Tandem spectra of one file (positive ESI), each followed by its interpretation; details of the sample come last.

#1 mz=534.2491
peakList = [(148.006, 100), (228.033, 16, "C9H10NO4S+"), (239.143, 11), (333.223, 22), (335.233, 13), (355.199, 14), (373.206, 32, "C19H33O5S+"), (374.220, 13, "C18H32NO7+"), (391.223, 18), (409.231, 20, "C24H34NaO4+"), (480.216, 27), (498.225, 58), (499.228, 18), (500.244, 22), (516.237, 22, "C26H39NNaO6S+"), (518.249, 13), (532.191, 13), (534.245, 38, "precursor")]
Result: Likely formula C26H41NO7S ([M+Na]+, ion C26H41NNaO7S+). Estimated probability 0.92. Retention 3.7 min.
Possible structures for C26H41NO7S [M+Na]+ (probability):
- CC(CCC(=O)NCCS(=O)(=O)O)C1CCC2C3C(O)CC4=CC(=O)CCC4(C)C3CC(O)C12C (in silico): 10%
- not listed: 90%

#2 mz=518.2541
peakList = [(148.005, 100), (150.000, 4), (227.141, 7), (335.234, 16), (336.232, 10), (353.248, 5), (357.219, 5), (375.229, 22), (376.231, 6), (393.195, 3), (393.236, 11, "C24H34NaO3+"), (394.247, 4), (482.235, 22), (483.242, 8), (500.245, 37, "C26H39NNaO5S+"), (501.241, 10), (502.232, 3), (518.257, 23, "precursor")]
Result: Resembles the [M+Na]+ spectrum of Taurodeoxycholic acid (CC(CCC(=O)NCCS(=O)(=O)O)C1CCC2C3CCC4CC(O)CCC4(C)C3CC(O)C12C, m/z 522.2860); the precursor differs by -H4. Formula C26H41NO6S, [M+Na]+. The scaffold is a hypothesis. Retention 4.1 min.

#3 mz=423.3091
peakList = [(115.079, 11), (119.089, 9), (131.085, 14, "C10H11+"), (133.101, 24, "C10H13+"), (135.122, 12), (145.104, 11), (147.121, 18), (159.118, 14, "C12H15+"), (161.132, 10, "C12H17+"), (199.151, 13), (201.156, 11), (207.136, 18, "C13H19O2+"), (213.159, 12), (227.183, 20), (241.191, 11), (337.247, 22), (369.276, 100, "C25H37O2+"), (370.275, 19)]
Result: Composition C25H43O5+; not identified further. Class: Steroids and steroid derivatives. Estimated probability 0.97. Retention 5.7 min.
Possible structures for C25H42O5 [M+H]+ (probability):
- Cholic Acid, Methyl Ester, COC(=O)CCC(C)C1CCC2C3C(O)CC4CC(O)CCC4(C)C3CC(O)C12C: 15%
- COC(=O)CCC(C)C1CC(O)C2C3C(O)CC4CC(O)CCC4(C)C3CCC12C: 15%
- CC(CCC(=O)O)C1CCC2C1(C)C(O)CC1C3(C)CCC(O)CC3CC(O)C12C: 7%
- not listed: 63%

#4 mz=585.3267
peakList = [(141.019, 3, "C6H5O4+"), (147.120, 3), (159.117, 3, "C12H15+"), (187.151, 4), (199.149, 3, "C15H19+"), (213.162, 8, "C16H21+"), (214.171, 3), (227.182, 3), (245.156, 3), (254.205, 15), (255.210, 30, "C19H27+"), (256.211, 5), (337.252, 13), (338.249, 5), (355.261, 100, "C24H35O2+"), (356.269, 29), (357.263, 3), (373.272, 7, "C24H37O3+")]
Result: [M+H]+ of C30H48O11. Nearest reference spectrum Cholic acid glucuronide, CC(CCC(=O)O)C1CCC2C3C(O)CC4CC(OC5OC(C(=O)O)C(O)C(O)C5O)CCC4(C)C3CC(O)C12C; the fit is partial, so an isomer is as likely. Retention 4.5 min.

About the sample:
Source given for the study: animalia
Mass spectrometer: maXis
Preparation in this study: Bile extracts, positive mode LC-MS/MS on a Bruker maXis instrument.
Material: bile
Method: positive mode LC-MS/MS, maXis
Project: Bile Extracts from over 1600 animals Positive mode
